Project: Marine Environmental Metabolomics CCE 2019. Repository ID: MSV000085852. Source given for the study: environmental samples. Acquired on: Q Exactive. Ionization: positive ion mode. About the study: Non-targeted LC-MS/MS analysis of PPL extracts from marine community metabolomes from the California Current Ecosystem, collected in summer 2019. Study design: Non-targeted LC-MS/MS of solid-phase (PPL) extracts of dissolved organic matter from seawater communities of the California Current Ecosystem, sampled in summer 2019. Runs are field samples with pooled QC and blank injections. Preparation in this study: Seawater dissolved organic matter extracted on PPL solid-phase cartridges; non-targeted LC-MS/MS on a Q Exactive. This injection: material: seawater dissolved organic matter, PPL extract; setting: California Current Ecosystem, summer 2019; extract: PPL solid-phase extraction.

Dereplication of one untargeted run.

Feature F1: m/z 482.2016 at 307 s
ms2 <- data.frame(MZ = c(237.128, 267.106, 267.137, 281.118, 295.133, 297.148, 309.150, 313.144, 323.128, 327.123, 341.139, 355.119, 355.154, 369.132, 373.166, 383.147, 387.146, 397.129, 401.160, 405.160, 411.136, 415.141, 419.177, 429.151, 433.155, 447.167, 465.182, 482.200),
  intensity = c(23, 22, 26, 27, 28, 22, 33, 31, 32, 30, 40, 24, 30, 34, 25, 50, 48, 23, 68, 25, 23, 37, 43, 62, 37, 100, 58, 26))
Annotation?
Likely formula C23H28O10 ([M+NH4]+, ion C23H32NO10+).
Peak assignments: 237.128: C17H17O+ | 309.150: C20H21O3+ | 313.144: C19H21O4+ | 323.128: C20H19O4+ | 341.139: C20H21O5+ | 355.119: C20H19O6+ | 355.154: C21H23O5+ | 373.166: C21H25O6+ | 387.146: C21H23O7+ (loss of C2H9NO3) | 397.129: C22H21O7+ (loss of CH11NO3) | 415.141: C22H23O8+ (loss of CH9NO2) | 447.167: C23H27O9+ (loss of H2O + NH3) | 482.200: C23H32NO10+ (precursor)

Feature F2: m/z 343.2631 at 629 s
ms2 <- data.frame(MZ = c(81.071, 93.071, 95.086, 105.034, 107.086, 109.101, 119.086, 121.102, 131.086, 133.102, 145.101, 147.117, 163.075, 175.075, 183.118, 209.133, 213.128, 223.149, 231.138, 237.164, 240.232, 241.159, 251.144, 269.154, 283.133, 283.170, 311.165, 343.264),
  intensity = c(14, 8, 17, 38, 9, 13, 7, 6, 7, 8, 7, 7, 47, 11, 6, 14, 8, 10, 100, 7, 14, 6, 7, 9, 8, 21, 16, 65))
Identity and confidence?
Composition C23H35O2+; not identified further.
Peak assignments: 81.071: C6H9+ | 93.071: C7H9+ | 95.086: C7H11+ | 105.034: C7H5O+ | 107.086: C8H11+ | 109.101: C8H13+ | 119.086: C9H11+ | 121.102: C9H13+ | 131.086: C10H11+ | 133.102: C10H13+ | 145.101: C11H13+ | 147.117: C11H15+ | 163.075: C10H11O2+ | 175.075: C11H11O2+ | 183.118: C14H15+ | 213.128: C15H17O+ | 231.138: C15H19O2+ | 241.159: C17H21O+ | 343.264: C23H35O2+ (precursor)

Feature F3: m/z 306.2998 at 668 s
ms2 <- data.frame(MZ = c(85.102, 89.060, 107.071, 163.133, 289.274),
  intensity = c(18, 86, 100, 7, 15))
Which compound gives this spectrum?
Likely formula C17H36O3 ([M+NH4]+, ion C17H40NO3+).
Chance of each structure for C17H36O3 [M+NH4]+: 2-(2-tridecoxyethoxy)ethanol, CCCCCCCCCCCCCOCCOCCO, p=0.16 | 2-[2-(11-methyldodecoxy)ethoxy]ethanol, CC(C)CCCCCCCCCCOCCOCCO, p=0.08 | CCC(C)CCCCCCCCCOCCOCCO (in silico), p=0.03 | none of these, p=0.73
Peak assignments: 85.102: C6H13+ | 107.071: C4H11O3+ | 163.133: C8H19O3+

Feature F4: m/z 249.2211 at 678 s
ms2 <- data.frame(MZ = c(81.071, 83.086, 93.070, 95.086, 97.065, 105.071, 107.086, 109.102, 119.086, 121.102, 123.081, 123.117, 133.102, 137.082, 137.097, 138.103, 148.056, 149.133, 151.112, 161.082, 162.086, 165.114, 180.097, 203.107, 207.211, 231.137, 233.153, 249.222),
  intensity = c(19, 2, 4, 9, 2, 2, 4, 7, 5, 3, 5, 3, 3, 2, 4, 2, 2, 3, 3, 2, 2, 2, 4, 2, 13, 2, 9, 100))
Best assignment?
Composition C17H29O+; not identified further.
Peak assignments: 81.071: C6H9+ | 83.086: C6H11+ | 93.070: C7H9+ | 95.086: C7H11+ | 97.065: C6H9O+ | 105.071: C8H9+ | 107.086: C8H11+ | 109.102: C8H13+ | 119.086: C9H11+ | 121.102: C9H13+ | 123.081: C8H11O+ | 123.117: C9H15+ | 133.102: C10H13+ | 137.097: C9H13O+ | 149.133: C11H17+ | 151.112: C10H15O+ (loss of C7H14) | 207.211: C15H27+ (loss of C2H2O) | 249.222: C17H29O+ (precursor)

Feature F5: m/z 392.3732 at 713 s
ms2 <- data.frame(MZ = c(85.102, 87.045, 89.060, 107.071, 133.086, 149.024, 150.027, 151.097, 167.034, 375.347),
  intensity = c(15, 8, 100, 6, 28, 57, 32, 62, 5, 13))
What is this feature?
Likely formula C22H46O4 ([M+NH4]+, ion C22H50NO4+).
Chance of each structure for C22H46O4 [M+NH4]+: 2-[2-(2-hexadecoxyethoxy)ethoxy]ethanol, CCCCCCCCCCCCCCCCOCCOCCOCCO, p=0.52 | 2-[2-[2-(2-hexyldecoxy)ethoxy]ethoxy]ethanol, CCCCCCCCC(CCCCCC)COCCOCCOCCO, p=0.04 | CC(C)CCCCCCCCCCCCCOCCOCCOCCO (in silico), p=0.03 | none of these, p=0.41
Peak assignments: 85.102: C6H13+ | 87.045: C4H7O2+ | 107.071: C4H11O3+ | 151.097: C6H15O4+ | 375.347: C22H47O4+ (loss of NH3)

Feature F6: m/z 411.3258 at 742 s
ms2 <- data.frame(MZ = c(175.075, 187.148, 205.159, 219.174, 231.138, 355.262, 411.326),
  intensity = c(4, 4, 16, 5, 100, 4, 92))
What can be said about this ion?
Composition C28H43O2+; not identified further.
Peak assignments: 187.148: C14H19+ | 205.159: C14H21O+ | 219.174: C15H23O+ | 231.138: C15H19O2+ | 411.326: C28H43O2+ (precursor)
